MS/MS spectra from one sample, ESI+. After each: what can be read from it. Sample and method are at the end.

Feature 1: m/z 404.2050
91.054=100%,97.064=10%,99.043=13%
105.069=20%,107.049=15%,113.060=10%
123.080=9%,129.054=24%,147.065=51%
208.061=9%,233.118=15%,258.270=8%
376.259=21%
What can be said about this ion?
Ion C22H30NO6+, likely [M+NH4]+ of C22H26O6; structure open. Estimated probability 0.94. It comes off at 377 s.

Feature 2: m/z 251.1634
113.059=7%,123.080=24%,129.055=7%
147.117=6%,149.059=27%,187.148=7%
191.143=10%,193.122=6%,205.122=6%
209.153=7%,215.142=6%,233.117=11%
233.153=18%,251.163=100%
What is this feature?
Composition C15H23O3+; not identified further. Estimated probability 1.00. It comes off at 366 s.

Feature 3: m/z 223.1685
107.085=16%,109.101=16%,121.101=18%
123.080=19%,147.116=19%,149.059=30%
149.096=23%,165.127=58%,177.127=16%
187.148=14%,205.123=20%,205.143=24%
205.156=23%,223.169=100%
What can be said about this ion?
Fragment formulas: 165.127 C11H17O+, 149.096 C10H13O+. Ion C14H23O2+, likely [M+H]+ of C14H22O2; structure open. Estimated probability 0.96. It comes off at 368 s.

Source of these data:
Species: Homo sapiens
Mass spectrometer: LTQ Orbitrap Velos
Preparation in this study: MPLEx chloroform/methanol extraction, lipid (organic) phase analysed by LC-MS/MS on LTQ Orbitrap Velos, HSS T3 column, positive mode.
Sample: treatment: mock infection; time: 0 h; method: lipidomics, positive mode, HSS T3 column, LTQ Orbitrap Velos; material: primary human microvascular endothelial cells; extract: MPLEx chloroform phase (lipids)
Study: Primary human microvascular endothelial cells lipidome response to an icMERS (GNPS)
Keywords: omics, lipidomics, MERS-CoV
Accession: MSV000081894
